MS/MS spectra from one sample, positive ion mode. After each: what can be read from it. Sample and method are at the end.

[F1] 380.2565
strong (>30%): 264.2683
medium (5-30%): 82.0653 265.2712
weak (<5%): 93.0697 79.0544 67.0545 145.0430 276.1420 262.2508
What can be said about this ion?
SPBP 18:1;O2, C18H38NO5P, [M+H]+ (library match). (sphingoid base phosphate). RT = 2.4 min.
Peak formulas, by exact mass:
67.0545 = C5H7+
79.0544 = C6H7+
82.0653 = C5H8N+
93.0697 = C7H9+

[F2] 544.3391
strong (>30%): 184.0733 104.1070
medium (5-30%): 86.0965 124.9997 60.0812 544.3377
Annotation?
Fragments are those of a lysophosphatidylcholine. Mass fits LPC 20:4, C28H50NO7P, as [M+H]+. Double-bond position and branching are not determined. RT = 2.4 min.
Peak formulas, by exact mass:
60.0812 = C3H10N+
86.0965 = C5H12N+
104.1070 = C5H14NO+
124.9997 = C2H6O4P+
184.0733 = C5H15NO4P+
544.3377 = C28H51NO7P+ (precursor)

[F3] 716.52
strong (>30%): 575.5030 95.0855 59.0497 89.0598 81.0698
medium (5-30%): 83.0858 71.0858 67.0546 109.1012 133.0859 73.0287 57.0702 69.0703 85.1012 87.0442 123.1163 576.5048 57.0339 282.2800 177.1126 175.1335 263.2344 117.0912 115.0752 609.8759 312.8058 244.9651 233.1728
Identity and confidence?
PE 34:2, C39H74NO8P, [M+H]+; phosphatidylethanolamine by its class-specific fragments. RT = 2.6 min.
Peak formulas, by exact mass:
57.0339 = C3H5O+
57.0702 = C4H9+
59.0497 = C3H7O+
67.0546 = C5H7+
69.0703 = C5H9+
71.0858 = C5H11+
73.0287 = C3H5O2+
81.0698 = C6H9+
83.0858 = C6H11+
85.1012 = C6H13+
87.0442 = C4H7O2+
95.0855 = C7H11+
109.1012 = C8H13+
115.0752 = C6H11O2+
117.0912 = C6H13O2+
123.1163 = C9H15+
175.1335 = C9H19O3+
233.1728 = C12H25O4+
282.2800 = C18H36NO+
575.5030 = C37H67O4+

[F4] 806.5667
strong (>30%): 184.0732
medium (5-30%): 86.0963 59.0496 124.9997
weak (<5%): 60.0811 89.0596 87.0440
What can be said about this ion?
PC 38:6, C46H80NO8P, [M+H]+; phosphatidylcholine by its class-specific fragments. Only the total of carbons and double bonds is known. RT = 2.6 min.
Peak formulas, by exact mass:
59.0496 = C3H7O+
60.0811 = C3H10N+
86.0963 = C5H12N+
124.9997 = C2H6O4P+
184.0732 = C5H15NO4P+

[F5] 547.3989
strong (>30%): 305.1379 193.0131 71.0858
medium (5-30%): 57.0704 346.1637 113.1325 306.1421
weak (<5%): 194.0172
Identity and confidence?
Level 2: Tris(2-ethylhexyl)trimellitate | C33H54O6 | [M+H]+ | CCCCC(CC)COC(=O)c1ccc(C(=O)OCC(CC)CCCC)c(C(=O)OCC(CC)CCCC)c1 A positional isomer or stereoisomer could give the same spectrum. Belongs to Benzenoids > Benzene and substituted derivatives. RT = 3.8 min.
Peak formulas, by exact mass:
57.0704 = C4H9+
71.0858 = C5H11+
193.0131 = C9H5O5+
305.1379 = C17H21O5+

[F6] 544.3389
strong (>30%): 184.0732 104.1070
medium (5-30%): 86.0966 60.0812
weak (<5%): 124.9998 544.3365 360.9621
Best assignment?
lysophosphatidylcholine; LPC 20:4; C28H50NO7P; [M+H]+. The chain is known only by its carbons and double bonds. RT = 10.5 min.
Peak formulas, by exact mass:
60.0812 = C3H10N+
86.0966 = C5H12N+
104.1070 = C5H14NO+
124.9998 = C2H6O4P+
184.0732 = C5H15NO4P+
544.3365 = C28H51NO7P+ (precursor)

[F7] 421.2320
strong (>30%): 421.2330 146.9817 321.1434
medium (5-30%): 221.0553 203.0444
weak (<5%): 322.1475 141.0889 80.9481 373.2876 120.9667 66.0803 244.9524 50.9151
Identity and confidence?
Level 2: Tri(butoxyethyl)phosphate | C18H39O7P | [M+Na]+ | O(CCOCCCC)P(=O)(OCCOCCCC)OCCOCCCC Isomers are not excluded. Class: Organic acids and derivatives > Organic phosphoric acids and derivatives. RT = 10.6 min.
Peak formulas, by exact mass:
141.0889 = C6H14NaO2+
146.9817 = C2H5NaO4P+
203.0444 = C6H13NaO4P+
221.0553 = C6H15NaO5P+
321.1434 = C12H27NaO6P+
421.2330 = C18H39NaO7P+ (precursor)

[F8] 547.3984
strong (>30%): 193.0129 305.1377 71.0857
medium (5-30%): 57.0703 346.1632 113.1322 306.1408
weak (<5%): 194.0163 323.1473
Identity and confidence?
[M+H]+ of Tris(2-ethylhexyl)trimellitate (C33H54O6); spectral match. CCCCC(CC)COC(=O)c1ccc(C(=O)OCC(CC)CCCC)c(C(=O)OCC(CC)CCCC)c1 No standard was run, so an isomer is possible. Compound class: Benzenoids > Benzene and substituted derivatives. RT = 11.7 min.
Peak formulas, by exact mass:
57.0703 = C4H9+
71.0857 = C5H11+
193.0129 = C9H5O5+
305.1377 = C17H21O5+

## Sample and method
Acquired on: Q Exactive
Study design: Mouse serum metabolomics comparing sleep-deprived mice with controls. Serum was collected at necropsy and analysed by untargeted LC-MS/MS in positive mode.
Run type: blank
Method: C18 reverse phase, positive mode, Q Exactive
Project: ONR Primary - plasma
Accession: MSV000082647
